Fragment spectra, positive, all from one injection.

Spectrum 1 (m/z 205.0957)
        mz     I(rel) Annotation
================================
  118.0645        121 C8H8N+ (loss of C3H5NO2)
  144.0816         79
  146.0590        316 C9H8NO+ (loss of C2H5NO)
  159.0912         63 C10H11N2+ (loss of CH2O2)
  170.0602         47
  177.0076         47
  188.0693        999 C11H10NO2+ (loss of NH3)
  189.0743         87
  205.0961        333 precursor
What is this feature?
Neutral formula C11H12N2O2 ([M+H]+); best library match Tryptophan, SMILES NC(Cc1c[nH]c2ccccc12)C(=O)O. Alternative with the same formula: O=C(O)CNCc1c[nH]c2ccccc12. Compound class: Organoheterocyclic compounds / Indoles and derivatives. It comes off at 127 s.

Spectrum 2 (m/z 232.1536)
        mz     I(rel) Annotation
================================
   85.0275        187 C4H5O2+ (loss of C7H17NO2)
   86.0302         10
  132.9606          9
  140.0006          8
  162.9841          9
  173.0793        100 C8H13O4+ (loss of C3H9N)
  232.1533        999 precursor
What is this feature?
Lipid CAR 4:0 (C11H21NO4, [M+H]+), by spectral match. It comes off at 134 s.

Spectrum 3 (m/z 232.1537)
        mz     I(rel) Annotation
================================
   85.0276        173 C4H5O2+ (loss of C7H17NO2)
   86.0307         13
  144.0979         10
  173.0804         82 C8H13O4+ (loss of C3H9N)
  191.9733         11
  232.1534        999 precursor
Identity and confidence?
Ion formula C11H22NO4+; adduct and structure open. Likely class: Fatty Acyls. (p = 1.00). It comes off at 135 s.

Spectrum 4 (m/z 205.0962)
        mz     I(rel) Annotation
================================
  118.0644         62 C8H8N+ (loss of C3H5NO2)
  144.0792         75 C10H10N+ (loss of CH3NO2)
  146.0588        258 C9H8NO+ (loss of C2H5NO)
  159.0897         48 C10H11N2+ (loss of CH2O2)
  188.0692        999 C11H10NO2+ (loss of NH3)
  189.0723         82
  205.0956        306 precursor
Identity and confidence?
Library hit: Tryptophan; C11H12N2O2; [M+H]+; NC(Cc1c[nH]c2ccccc12)C(=O)O. The isomer O=C(O)CNCc1c[nH]c2ccccc12 fits about as well. (Organoheterocyclic compounds > Indoles and derivatives). It comes off at 159 s.

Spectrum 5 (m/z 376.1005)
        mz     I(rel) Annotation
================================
   97.0272         71  C5H5O2+
  136.0606        999  C5H6N5+
  137.0628         64
  376.0998        632 precursor
Identity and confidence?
Ion C12H19N5O7P+, likely [M+H]+ of C12H18N5O7P; structure open. Likely class: Purine nucleotides. (p = 0.97). It comes off at 180 s.
Chance of each structure for C12H18N5O7P [M+H]+: CCOP(=O)(O)OCC1OC(n2cnc3c(N)ncnc32)C(O)C1O 0.26; something else 0.74

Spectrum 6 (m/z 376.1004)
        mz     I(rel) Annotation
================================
   97.0279         53  C5H5O2+
  136.0607        999  C5H6N5+
  137.0626         55
  376.0993        681 precursor
Best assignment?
Ion C12H19N5O7P+, likely [M+H]+ of C12H18N5O7P; structure open. Likely class: Purine nucleotides. (p = 0.97). It comes off at 181 s.
Chance of each structure for C12H18N5O7P [M+H]+: CCOP(=O)(O)OCC1OC(n2cnc3c(N)ncnc32)C(O)C1O 0.26; something else 0.74

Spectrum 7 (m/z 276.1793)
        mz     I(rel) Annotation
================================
   85.0271        146 C4H5O2+ (loss of C9H21NO3)
   86.0953         54 C5H12N+ (loss of C8H14O5)
   98.0915         50
  120.0696         43
  130.0508         54
  132.0803         52 C9H10N+ (loss of C4H16O5)
  144.1013        146 C7H14NO2+ (loss of C6H12O3)
  156.9747         58
  157.0487         60
  158.9954        168
  164.0548         60 C5H10NO5+ (loss of C8H16)
  174.0544         54
  175.0303         49
  175.0602         49
  176.9915         60
  180.0953         69
  188.0717         47
  191.9706         50
  195.0030         45
  200.0462         43
  226.1031         43
  233.1228         45
  249.0689         49
  251.1468         50
  257.9782         50
  258.1086         58
  266.9248         76
  276.1799        999 precursor
What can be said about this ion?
Level 3: CAR 6:0;O | C13H25NO5 | [M+H]+. It comes off at 184 s.

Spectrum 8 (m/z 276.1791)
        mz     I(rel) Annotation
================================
   85.0286        227 C4H5O2+ (loss of C9H21NO3)
   86.0974         37
   88.0394         64 C3H6NO2+ (loss of C10H20O3)
  102.0500         42
  103.0398         45
  115.9566         35
  117.9703         46
  129.1002         54
  132.0604         75
  132.9589         37
  142.9560         34
  144.1015         66 C7H14NO2+ (loss of C6H12O3)
  146.9982         38
  154.0724         45
  155.9715         64
  158.9957         38
  181.0976         62
  189.0076         69
  203.1000         38
  207.9908         42
  215.0942         58
  219.0133         34
  231.1312         48
  235.0247         43
  253.9766         40
  256.9368         38
  259.1014         51
  276.1781        999 precursor
What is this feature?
[M+H]+ of CAR 6:0;O, C13H25NO5 (rule-based lipid annotation). It comes off at 185 s.

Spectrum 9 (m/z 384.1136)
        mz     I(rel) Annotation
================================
  136.0603         57
  162.0751         98 C6H12NO4+
  188.0542        142 C7H10NO5+ (loss of C7H8N4O3)
  192.0486         60 C6H10NO6+ (loss of C8H8N4O2)
  206.0675        110 C10H10N2O3+•
  234.0595         85
  252.0717        999 C9H10N5O4+ (loss of C5H8O4)
  253.0737         62
  384.1152        455 precursor
Annotation?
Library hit: S-N6-succinyladenosine; C14H17N5O8; [M+H]+; O=C(O)CC(Nc1ncnc2c1ncn2C1OC(CO)C(O)C1O)C(=O)O. Belongs to Nucleosides, nucleotides, and analogues / Purine nucleosides. It comes off at 193 s.

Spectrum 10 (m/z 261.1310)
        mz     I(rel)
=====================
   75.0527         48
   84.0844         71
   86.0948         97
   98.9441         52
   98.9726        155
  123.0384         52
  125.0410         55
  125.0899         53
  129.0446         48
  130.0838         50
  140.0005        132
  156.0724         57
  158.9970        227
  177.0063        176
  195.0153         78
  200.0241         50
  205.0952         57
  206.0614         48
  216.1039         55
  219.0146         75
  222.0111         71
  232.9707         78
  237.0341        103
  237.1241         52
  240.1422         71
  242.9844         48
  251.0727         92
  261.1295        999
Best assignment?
No annotation. It comes off at 207 s.

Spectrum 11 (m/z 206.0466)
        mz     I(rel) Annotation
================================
   86.0042         49
   86.9889        142 C3H3OS+ (loss of C4H9NO3)
  102.0516         99
  116.9867         60
  125.9807         58
  132.0107        997 C4H6NO2S+ (loss of C3H6O2)
  132.0441         80
  133.0163         47
  134.0004         43
  136.0743         52
  144.9919         49
  150.9630         49
  156.0742         64
  158.9602         45
  160.0420        657 C6H10NO2S+ (loss of CH2O2)
  161.0200         62
  161.0423         41
  177.0092         43
  178.0668         70
  181.0139         51
  181.9893         45
  188.0667        206
  206.0461        999 precursor
Identity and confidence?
Ion C7H12NO4S+, likely [M+H]+ of C7H11NO4S; structure open. (p = 0.91). It comes off at 208 s.
Chance of each structure for C7H11NO4S [M+H]+: 2-ethoxycarbonyl-1,3-thiazolidine-4-carboxylic acid, CCOC(=O)C1NC(C(=O)O)CS1 0.18; CC(C(=O)O)C1NC(C(=O)O)CS1 (in silico) 0.09; something else 0.73

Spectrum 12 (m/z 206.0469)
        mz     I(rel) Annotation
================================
   86.0046        100 C3H4NS+ (loss of C4H8O4)
  132.0109        778 C4H6NO2S+ (loss of C3H6O2)
  132.0488         37
  160.0414        388 C6H10NO2S+ (loss of CH2O2)
  161.0479         34
  206.0475        999 precursor
What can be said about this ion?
Ion C7H12NO4S+, likely [M+H]+ of C7H11NO4S; structure open. Likely class: Carboxylic acids and derivatives. (p = 0.94). It comes off at 210 s.
Chance of each structure for C7H11NO4S [M+H]+: 2-ethoxycarbonyl-1,3-thiazolidine-4-carboxylic acid, CCOC(=O)C1NC(C(=O)O)CS1 0.18; CC(C(=O)O)C1NC(C(=O)O)CS1 (in silico) 0.09; something else 0.73

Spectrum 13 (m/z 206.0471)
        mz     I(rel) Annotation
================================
   86.0052         90 C3H4NS+ (loss of C4H8O4)
  102.0538         50 C4H8NO2+ (loss of C3H4O2S)
  132.0098        696 C4H6NO2S+ (loss of C3H6O2)
  160.0410        465 C6H10NO2S+ (loss of CH2O2)
  206.0468        999 precursor
Identity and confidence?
Ion C7H12NO4S+, likely [M+H]+ of C7H11NO4S; structure open. Likely class: Carboxylic acids and derivatives. (p = 0.94). It comes off at 211 s.
Chance of each structure for C7H11NO4S [M+H]+: 2-ethoxycarbonyl-1,3-thiazolidine-4-carboxylic acid, CCOC(=O)C1NC(C(=O)O)CS1 0.18; CC(C(=O)O)C1NC(C(=O)O)CS1 (in silico) 0.09; something else 0.73

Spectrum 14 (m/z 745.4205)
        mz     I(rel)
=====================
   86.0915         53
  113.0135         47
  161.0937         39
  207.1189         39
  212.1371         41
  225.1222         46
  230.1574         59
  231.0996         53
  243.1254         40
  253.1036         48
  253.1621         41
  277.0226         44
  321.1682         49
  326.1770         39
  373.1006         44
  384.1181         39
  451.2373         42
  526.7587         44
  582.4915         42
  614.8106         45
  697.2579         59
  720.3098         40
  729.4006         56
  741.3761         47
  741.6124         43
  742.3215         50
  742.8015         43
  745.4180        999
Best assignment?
Unknown. It comes off at 231 s.

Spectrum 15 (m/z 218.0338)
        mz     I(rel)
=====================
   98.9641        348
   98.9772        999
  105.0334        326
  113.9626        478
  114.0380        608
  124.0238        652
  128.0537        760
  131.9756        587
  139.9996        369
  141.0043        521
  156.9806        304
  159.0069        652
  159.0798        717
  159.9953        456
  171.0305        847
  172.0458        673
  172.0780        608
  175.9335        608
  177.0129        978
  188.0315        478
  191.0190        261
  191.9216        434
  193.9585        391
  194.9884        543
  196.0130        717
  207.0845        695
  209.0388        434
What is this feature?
No annotation. It comes off at 232 s.

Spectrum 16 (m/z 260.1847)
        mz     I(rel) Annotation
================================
   85.0274        154 C4H5O2+ (loss of C9H21NO2)
   86.0323         10
   98.9723          8
   99.0772         13
  120.0826         13
  131.9457          9
  145.0495         18 C6H9O4+ (loss of C7H17N)
  158.0164         12
  158.9968         13
  176.0213          6
  177.0098          8
  178.0077         12
  179.0208          7
  188.0319          8
  193.8950         10
  199.0575          9
  201.0802          7
  201.1114        109 C10H17O4+ (loss of C3H9N)
  202.1143         16
  210.0052          8
  212.0090          9
  219.0198         18
  241.0351          8
  251.1176          8
  260.1841        999 precursor
What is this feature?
Ion formula C13H26NO4+; adduct and structure open. Likely class: Fatty Acyls. (p = 0.99). It comes off at 239 s.

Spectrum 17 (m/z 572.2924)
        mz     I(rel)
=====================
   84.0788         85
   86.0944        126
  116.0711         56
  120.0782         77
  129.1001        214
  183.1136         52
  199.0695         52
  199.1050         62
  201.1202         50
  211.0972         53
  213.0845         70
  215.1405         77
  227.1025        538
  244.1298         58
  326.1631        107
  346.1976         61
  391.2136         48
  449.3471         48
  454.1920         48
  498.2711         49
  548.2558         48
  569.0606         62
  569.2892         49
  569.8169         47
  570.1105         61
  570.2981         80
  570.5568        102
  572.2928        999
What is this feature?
Unknown. It comes off at 248 s.

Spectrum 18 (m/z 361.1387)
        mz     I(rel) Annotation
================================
  158.0897         25
  178.0857         43 C10H12NO2+ (loss of C8H9NO4)
  185.1032         30
  199.0885         63
  199.1222         65 C13H15N2+ (loss of C5H6O6)
  200.0926         84 C12H12N2O+•
  213.1012         98 C13H13N2O+ (loss of C5H8O5)
  214.1124         35
  227.1153        104 C14H15N2O+ (loss of C4H6O5)
  228.0881         39
  229.1222         21
  240.0939         28
  241.0974         58
  255.1106        239 C15H15N2O2+ (loss of C3H6O4)
  256.1102         41
  258.1010         23
  271.1071         24 C15H15N2O3+ (loss of C3H6O3)
  273.1226        498 C15H17N2O3+ (loss of C3H4O3)
  274.1248         67
  283.1063        199 C16H15N2O3+ (loss of C2H6O3)
  284.1068         28
  301.1176        301 C16H17N2O4+ (loss of C2H4O2)
  302.1210         26
  315.1322         41 C17H19N2O4+ (loss of CH2O2)
  333.1426        117 C17H21N2O5+ (loss of CO)
  334.1543         24
  343.1296         44
  361.1374        999 precursor
Best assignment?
Ion C18H21N2O6+, likely [M+H]+ of C18H20N2O6; structure open. (p = 0.95). It comes off at 254 s.
Chance of each structure for C18H20N2O6 [M+H]+: CC1=C(CCC(=O)O)C(=Cc2[nH]c(C=O)c(C)c2CCC(=O)O)NC1=O (in silico) 0.09; Cc1c(-c2[nH]c(C=O)c(CCC(=O)O)c2C)[nH]c(C=O)c1CCC(=O)O (in silico) 0.03; Cc1c(C=O)[nH]c(-c2[nH]c(C=O)c(C)c2CCC(=O)O)c1CCC(=O)O (in silico) 0.03; something else 0.85

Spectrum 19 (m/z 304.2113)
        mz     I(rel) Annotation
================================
   85.0269        160
   86.0303         18
   86.1000          7
   97.0974          7
   98.1031          7
  103.0372         10
  120.0783          9
  125.0948         24 C8H13O+ (loss of C7H17NO4)
  140.0647          8
  144.0996          8
  145.0442         40
  157.0544          8
  158.0955          7 C11H12N+ (loss of C4H18O5)
  195.0712          9
  198.9517          7
  216.0956          9
  221.0349         11
  227.1275         10 C12H19O4+ (loss of C3H11NO)
  239.1203          7
  245.1363         31 C12H21O5+ (loss of C3H9N)
  246.1167          8
  253.0784         12
  255.0193          9
  255.9978          9
  257.0075          7
  273.1059          8
  285.1091          7
  304.2111        999 precursor
Which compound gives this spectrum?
Level 3: CAR 8:0;O | C15H29NO5 | [M+H]+. It comes off at 264 s.

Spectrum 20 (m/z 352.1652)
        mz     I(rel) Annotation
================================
  118.0613         36
  119.0685         31
  120.0793        697  C8H10N+
  121.0820        141
  146.0585        301  C9H8NO+
  147.0720         32
  159.0892         69
  171.0656         30
  175.0834         38
  188.0690        475 C11H10NO2+ (loss of C9H12N2O)
  197.1374         28
  205.0963        358 C11H13N2O2+ (loss of C9H9NO)
  206.0996        123
  213.2547         35
  219.1136         54
  237.0677         39
  239.1304         32
  248.1782         28
  248.9818         29
  269.1133         37
  293.8206         29
  300.9796         32
  325.1638         33
  339.1522         37
  346.8133         38
  350.1393         28
  352.1647        999 precursor
What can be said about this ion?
[M+H]+ of C20H21N3O3. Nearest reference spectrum H-phe-trp-oh, c12ccccc1c(CC(NC(=O)C(N)Cc1ccccc1)C(=O)O)c[nH]2; the fit is partial, so an isomer is as likely. It comes off at 264 s.

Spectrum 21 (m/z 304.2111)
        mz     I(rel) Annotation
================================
   85.0278        135  C4H5O2+
   86.0967         13  C5H12N+
   98.1051         13
  104.0470         12
  123.0072         15
  125.0964         21
  128.0558         12
  143.0419         14
  144.1005         16 C7H14NO2+ (loss of C8H16O3)
  145.0512         18
  146.0486         14
  179.0031         13
  204.1213         22 C9H18NO4+ (loss of C6H12O)
  204.9546         12
  212.0484         14
  218.9966         13
  220.0312         14
  227.1186         15
  241.1243         14
  243.0431         12
  251.0695         13
  264.9291         11
  270.1896         14
  273.0737         12
  274.9925         15
  283.0807         16
  302.1756         13
  304.2109        999 precursor
What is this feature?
[M+H]+ of CAR 8:0;O, C15H29NO5 (rule-based lipid annotation). It comes off at 265 s.

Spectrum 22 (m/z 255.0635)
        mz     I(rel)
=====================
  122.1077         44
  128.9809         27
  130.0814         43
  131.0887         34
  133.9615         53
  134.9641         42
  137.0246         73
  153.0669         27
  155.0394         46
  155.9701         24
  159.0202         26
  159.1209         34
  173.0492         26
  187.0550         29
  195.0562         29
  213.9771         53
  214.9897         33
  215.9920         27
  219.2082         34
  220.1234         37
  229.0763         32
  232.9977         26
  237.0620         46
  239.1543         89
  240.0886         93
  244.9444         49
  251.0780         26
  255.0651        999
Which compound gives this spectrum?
Unknown. It comes off at 307 s.

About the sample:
Sample origin: Mus musculus
Instrument: maXis
Sample metadata: health: autism spectrum disorder model
Dataset: CalTech murine model autism study 1st set
